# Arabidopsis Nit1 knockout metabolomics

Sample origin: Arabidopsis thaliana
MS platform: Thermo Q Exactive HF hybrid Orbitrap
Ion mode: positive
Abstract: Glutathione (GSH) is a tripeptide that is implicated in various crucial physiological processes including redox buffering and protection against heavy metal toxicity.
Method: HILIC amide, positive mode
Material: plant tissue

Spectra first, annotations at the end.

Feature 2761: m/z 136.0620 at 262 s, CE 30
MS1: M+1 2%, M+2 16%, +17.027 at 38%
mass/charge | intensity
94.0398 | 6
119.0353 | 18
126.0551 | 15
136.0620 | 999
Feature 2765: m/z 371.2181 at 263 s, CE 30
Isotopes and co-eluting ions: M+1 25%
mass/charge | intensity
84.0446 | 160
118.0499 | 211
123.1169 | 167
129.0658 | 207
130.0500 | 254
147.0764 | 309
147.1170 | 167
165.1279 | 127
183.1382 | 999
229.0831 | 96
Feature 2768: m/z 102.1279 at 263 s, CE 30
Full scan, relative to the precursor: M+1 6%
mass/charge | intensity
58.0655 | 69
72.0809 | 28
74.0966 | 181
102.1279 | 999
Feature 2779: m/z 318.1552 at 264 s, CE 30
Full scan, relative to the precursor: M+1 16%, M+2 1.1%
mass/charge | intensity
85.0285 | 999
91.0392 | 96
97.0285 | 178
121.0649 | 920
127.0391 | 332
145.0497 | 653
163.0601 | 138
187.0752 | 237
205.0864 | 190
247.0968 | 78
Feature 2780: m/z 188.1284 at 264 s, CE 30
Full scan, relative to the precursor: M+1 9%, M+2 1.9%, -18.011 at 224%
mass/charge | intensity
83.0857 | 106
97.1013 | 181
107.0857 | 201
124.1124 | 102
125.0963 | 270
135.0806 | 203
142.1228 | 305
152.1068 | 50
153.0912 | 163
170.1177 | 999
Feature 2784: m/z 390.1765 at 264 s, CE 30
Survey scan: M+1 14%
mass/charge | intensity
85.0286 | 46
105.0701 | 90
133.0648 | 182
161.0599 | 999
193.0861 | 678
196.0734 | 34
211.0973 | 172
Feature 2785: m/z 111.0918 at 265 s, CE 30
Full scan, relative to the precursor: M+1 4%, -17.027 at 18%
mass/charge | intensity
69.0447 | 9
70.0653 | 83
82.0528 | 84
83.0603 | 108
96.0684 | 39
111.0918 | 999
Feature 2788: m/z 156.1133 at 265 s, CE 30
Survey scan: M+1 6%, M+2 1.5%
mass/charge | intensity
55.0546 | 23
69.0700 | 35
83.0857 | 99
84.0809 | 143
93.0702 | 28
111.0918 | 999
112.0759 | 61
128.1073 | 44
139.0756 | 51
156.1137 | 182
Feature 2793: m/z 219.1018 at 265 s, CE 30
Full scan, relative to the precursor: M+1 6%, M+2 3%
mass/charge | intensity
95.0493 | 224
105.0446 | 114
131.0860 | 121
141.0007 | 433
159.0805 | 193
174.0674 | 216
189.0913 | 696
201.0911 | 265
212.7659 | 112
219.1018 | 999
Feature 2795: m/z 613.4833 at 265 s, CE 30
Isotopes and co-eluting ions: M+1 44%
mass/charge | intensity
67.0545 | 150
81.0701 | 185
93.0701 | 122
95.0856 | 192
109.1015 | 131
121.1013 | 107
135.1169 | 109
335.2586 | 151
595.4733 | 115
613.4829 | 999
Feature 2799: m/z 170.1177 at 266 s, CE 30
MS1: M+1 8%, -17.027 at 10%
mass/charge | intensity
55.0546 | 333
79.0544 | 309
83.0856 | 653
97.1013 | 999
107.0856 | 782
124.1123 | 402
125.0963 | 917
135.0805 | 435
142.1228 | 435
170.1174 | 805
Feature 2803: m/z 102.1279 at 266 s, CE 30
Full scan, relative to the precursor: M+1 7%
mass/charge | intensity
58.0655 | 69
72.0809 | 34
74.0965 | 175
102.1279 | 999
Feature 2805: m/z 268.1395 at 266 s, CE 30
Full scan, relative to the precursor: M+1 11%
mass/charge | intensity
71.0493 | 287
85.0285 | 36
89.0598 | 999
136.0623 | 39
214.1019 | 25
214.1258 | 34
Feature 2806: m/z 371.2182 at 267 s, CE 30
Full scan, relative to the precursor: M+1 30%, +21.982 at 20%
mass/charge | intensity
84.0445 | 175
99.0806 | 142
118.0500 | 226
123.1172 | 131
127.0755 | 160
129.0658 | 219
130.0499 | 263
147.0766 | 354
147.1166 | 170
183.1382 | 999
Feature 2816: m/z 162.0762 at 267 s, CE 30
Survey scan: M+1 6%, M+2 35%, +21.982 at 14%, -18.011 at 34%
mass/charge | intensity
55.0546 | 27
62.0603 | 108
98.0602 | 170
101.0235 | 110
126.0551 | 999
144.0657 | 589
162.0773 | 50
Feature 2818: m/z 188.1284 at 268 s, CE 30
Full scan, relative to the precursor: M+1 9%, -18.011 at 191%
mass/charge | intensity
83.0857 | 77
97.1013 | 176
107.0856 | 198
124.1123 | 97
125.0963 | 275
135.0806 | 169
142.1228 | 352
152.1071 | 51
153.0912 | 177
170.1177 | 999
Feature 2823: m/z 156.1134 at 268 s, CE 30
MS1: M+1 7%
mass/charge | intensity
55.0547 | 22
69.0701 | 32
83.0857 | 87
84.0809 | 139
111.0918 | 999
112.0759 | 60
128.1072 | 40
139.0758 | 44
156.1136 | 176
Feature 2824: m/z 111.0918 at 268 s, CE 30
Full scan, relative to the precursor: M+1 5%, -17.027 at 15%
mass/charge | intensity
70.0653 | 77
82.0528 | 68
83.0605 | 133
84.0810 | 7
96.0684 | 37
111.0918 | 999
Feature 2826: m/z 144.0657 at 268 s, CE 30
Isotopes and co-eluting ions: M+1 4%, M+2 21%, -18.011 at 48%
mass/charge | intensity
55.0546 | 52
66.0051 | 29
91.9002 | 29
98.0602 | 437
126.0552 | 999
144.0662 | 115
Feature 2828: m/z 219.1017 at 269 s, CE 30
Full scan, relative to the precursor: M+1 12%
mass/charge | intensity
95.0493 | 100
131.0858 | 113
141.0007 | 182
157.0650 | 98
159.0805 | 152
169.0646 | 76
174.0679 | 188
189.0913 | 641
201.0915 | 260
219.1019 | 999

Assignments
2761 (136.0620): Composition C5H6N5+; not identified further.
Fragment ions: 136.0620 precursor; 119.0353 C5H3N4+ (loss of NH3); 94.0398 C4H4N3+ (loss of CH2N2)
2765 (371.2181): C18H31N2O6+; most likely C18H30N2O6 as [M+H]+. No structure assigned. Class: Carboxylic acids and derivatives.
Fragment ions: 229.0831 C9H13N2O5+ (loss of C9H18O); 183.1382 C11H19O2+ (loss of C7H12N2O4); 165.1279 C11H17O+; 147.1170 C11H15+; 147.0764 C5H11N2O3+; 130.0500 C5H8NO3+; 129.0658 C5H9N2O2+; 123.1169 C9H15+; 118.0499 C4H8NO3+; 84.0446 C4H6NO+
2768 (102.1279): C6H16N+; most likely C6H15N as [M+H]+. No structure assigned. Class: Organonitrogen compounds.
Fragment ions: 102.1279 precursor; 74.0966 C4H12N+ (loss of C2H4); 72.0809 C4H10N+ (loss of C2H6); 58.0655 C3H8N+ (loss of C3H8)
Ranked candidates for C6H15N [M+H]+: Triethylamine, CCN(CC)CC: 45%; other: 55%
2779 (318.1552): [M+NH4]+ of Salidroside (C14H20O7); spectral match. OCC1OC(OCCc2ccc(O)cc2)C(O)C(O)C1O Alternative with the same formula: 2-[4-(2-hydroxyethyl)phenoxy]-6-(hydroxymethyl)oxane-3,4,5-triol (OCCc1ccc(OC2OC(CO)C(O)C(O)C2O)cc1). Compound class: Organic oxygen compounds > Organooxygen compounds.
Fragment ions: 247.0968 C14H15O4+ (loss of H9NO3); 205.0864 C12H13O3+ (loss of C2H11NO4); 187.0752 C12H11O2+ (loss of C2H13NO5); 163.0601 C6H11O5+ (loss of C8H13NO2); 145.0497 C6H9O4+ (loss of C8H15NO3); 127.0391 C6H7O3+ (loss of C8H17NO4); 121.0649 C8H9O+ (loss of C6H15NO6); 97.0285 C5H5O2+; 91.0392 C3H7O3+; 85.0285 C4H5O2+
2780 (188.1284): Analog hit: Azelaic acid | O=C(O)CCCCCCCC(=O)O | [M+H]+ | delta -0.9840 | +HN -O. So [M+H]+ of C9H17NO3. The formula is firmer than the structure.
Fragment ions: 170.1177 C9H16NO2+ (loss of H2O); 153.0912 C9H13O2+ (loss of H2O + NH3); 152.1068 C9H14NO+ (loss of 2 H2O); 142.1228 C8H16NO+ (loss of CH2O2); 135.0806 C9H11O+ (loss of 2 H2O + NH3); 125.0963 C8H13O+ (loss of CH5NO2); 124.1124 C8H14N+ (loss of CH2O2 + H2O); 107.0857 C8H11+ (loss of CH7NO3); 97.1013 C7H13+ (loss of C2H5NO3); 83.0857 C6H11+ (loss of C3H7NO3)
2784 (390.1765): Putatively Syringin (C17H24O9, [M+NH4]+): COc1cc(C=CCO)cc(OC)c1OC1OC(CO)C(O)C(O)C1O Stereochemistry is not determined. Compound class: Organic oxygen compounds > Organooxygen compounds.
Fragment ions: 211.0973 C11H15O4+ (loss of C6H13NO5); 193.0861 C11H13O3+ (loss of C6H15NO6); 161.0599 C10H9O2+; 133.0648 C9H9O+; 105.0701 C8H9+; 85.0286 C4H5O2+
2785 (111.0918): Composition C6H11N2+; not identified further.
Fragment ions: 111.0918 precursor; 83.0603 C4H7N2+ (loss of C2H4); 70.0653 C4H8N+ (loss of C2H3N); 69.0447 C3H5N2+ (loss of C3H6)
2788 (156.1133): C7H14N3O+; most likely C7H13N3O as [M+H]+. No structure assigned. Class: Carboxylic acids and derivatives.
Fragment ions: 156.1137 precursor; 112.0759 C6H10NO+ (loss of CH4N2); 111.0918 C6H11N2+ (loss of CH3NO); 84.0809 C5H10N+ (loss of C2H4N2O); 83.0857 C6H11+ (loss of CH3N3O)
2793 (219.1018): Composition C13H15O3+; not identified further.
Fragment ions: 219.1018 precursor; 201.0911 C13H13O2+ (loss of H2O); 189.0913 C12H13O2+ (loss of CH2O); 174.0674 C11H10O2+•; 159.0805 C11H11O+ (loss of C2H4O2); 131.0860 C10H11+ (loss of C3H4O3); 95.0493 C6H7O+ (loss of C7H8O2)
Ranked candidates for C13H16O4 [M+H-H2O]+: COc1cc(C2OCC3COCC32)ccc1O: 19%; COc1cc(C23COCC2COC3)ccc1O: 6%; other: 75%
2795 (613.4833): C39H65O5+; most likely C39H64O5 as [M+H]+. No structure assigned. Class: Glycerolipids.
Fragment ions: 613.4829 precursor; 595.4733 C39H63O4+ (loss of H2O); 335.2586 C21H35O3+; 135.1169 C10H15+; 121.1013 C9H13+; 109.1015 C8H13+; 95.0856 C7H11+; 93.0701 C7H9+; 81.0701 C6H9+; 67.0545 C5H7+
2799 (170.1177): Composition C9H16NO2+; not identified further.
Fragment ions: 170.1174 precursor; 142.1228 C8H16NO+ (loss of CO); 135.0805 C9H11O+ (loss of H2O + NH3); 125.0963 C8H13O+ (loss of CH3NO); 124.1123 C8H14N+ (loss of CH2O2); 107.0856 C8H11+ (loss of CH5NO2); 97.1013 C7H13+ (loss of C2H3NO2); 83.0856 C6H11+ (loss of C3H5NO2); 79.0544 C6H7+ (loss of C3H9NO2); 55.0546 C4H7+ (loss of C5H9NO2)
2803 (102.1279): C6H16N+; most likely C6H15N as [M+H]+. No structure assigned. Class: Organonitrogen compounds.
Fragment ions: 102.1279 precursor; 74.0965 C4H12N+ (loss of C2H4); 72.0809 C4H10N+ (loss of C2H6); 58.0655 C3H8N+ (loss of C3H8)
Ranked candidates for C6H15N [M+H]+: Triethylamine, CCN(CC)CC: 45%; other: 55%
2805 (268.1395): C10H22NO7+; most likely C10H18O7 as [M+NH4]+. No structure assigned.
Fragment ions: 89.0598 C4H9O2+ (loss of C6H13NO5); 71.0493 C4H7O+ (loss of C6H15NO6)
Ranked candidates for C10H18O7 [M+NH4]+: CC(=O)CCOC1OC(CO)C(O)C(O)C1O (in silico): 5%; 3,4-epoxybutyl-alpha-glucopyranoside, OCC1OC(OCCC2CO2)C(O)C(O)C1O: 4%; CC(=O)C(C)OC1OC(CO)C(O)C(O)C1O (in silico): 3%; other: 88%
2806 (371.2182): C18H31N2O6+; most likely C18H30N2O6 as [M+H]+. No structure assigned. Class: Carboxylic acids and derivatives.
Fragment ions: 183.1382 C11H19O2+ (loss of C7H12N2O4); 147.1166 C11H15+; 147.0766 C5H11N2O3+; 130.0499 C5H8NO3+; 129.0658 C5H9N2O2+; 127.0755 C7H11O2+; 123.1172 C9H15+; 118.0500 C4H8NO3+; 99.0806 C6H11O+; 84.0445 C4H6NO+
2816 (162.0762): C6H12NO4+; most likely C6H11NO4 as [M+H]+. No structure assigned.
Fragment ions: 162.0773 precursor; 144.0657 C6H10NO3+ (loss of H2O); 126.0551 C6H8NO2+ (loss of 2 H2O); 101.0235 C4H5O3+ (loss of C2H7NO); 98.0602 C5H8NO+ (loss of CH2O2 + H2O); 62.0603 C2H8NO+ (loss of C4H4O3)
Ranked candidates for C6H11NO4 [M+H]+: 4-(2-hydroxyethylamino)-4-oxobutanoic acid, O=C(O)CCC(=O)NCCO: 32%; 4-(2-aminoethoxy)-4-oxobutanoic acid, NCCOC(=O)CCC(=O)O: 10%; other: 58%
2818 (188.1284): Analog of Azelaic acid (O=C(O)CCCCCCCC(=O)O); mass difference -0.9840, +HN -O. That gives C9H17NO3 ([M+H]+). Treat the relationship as a lead only.
Fragment ions: 170.1177 C9H16NO2+ (loss of H2O); 153.0912 C9H13O2+ (loss of H2O + NH3); 152.1071 C9H14NO+ (loss of 2 H2O); 142.1228 C8H16NO+ (loss of CH2O2); 135.0806 C9H11O+ (loss of 2 H2O + NH3); 125.0963 C8H13O+ (loss of CH5NO2); 124.1123 C8H14N+ (loss of CH2O2 + H2O); 107.0856 C8H11+ (loss of CH7NO3); 97.1013 C7H13+ (loss of C2H5NO3); 83.0857 C6H11+ (loss of C3H7NO3)
2823 (156.1134): C7H14N3O+; most likely C7H13N3O as [M+H]+. No structure assigned. Class: Carboxylic acids and derivatives.
Fragment ions: 156.1136 precursor; 112.0759 C6H10NO+ (loss of CH4N2); 111.0918 C6H11N2+ (loss of CH3NO); 84.0809 C5H10N+ (loss of C2H4N2O); 83.0857 C6H11+ (loss of CH3N3O)
2824 (111.0918): Composition C6H11N2+; not identified further.
Fragment ions: 111.0918 precursor; 84.0810 C5H10N+ (loss of HCN); 83.0605 C4H7N2+ (loss of C2H4); 70.0653 C4H8N+ (loss of C2H3N)
2826 (144.0657): Composition C6H10NO3+; not identified further.
Fragment ions: 144.0662 precursor; 126.0552 C6H8NO2+ (loss of H2O); 98.0602 C5H8NO+ (loss of CH2O2); 55.0546 C4H7+ (loss of C2H3NO3)
2828 (219.1017): Composition C13H15O3+; not identified further.
Fragment ions: 219.1019 precursor; 201.0915 C13H13O2+ (loss of H2O); 189.0913 C12H13O2+ (loss of CH2O); 174.0679 C11H10O2+•; 169.0646 C12H9O+ (loss of CH6O2); 159.0805 C11H11O+ (loss of C2H4O2); 157.0650 C11H9O+ (loss of C2H6O2); 131.0858 C10H11+ (loss of C3H4O3); 95.0493 C6H7O+ (loss of C7H8O2)
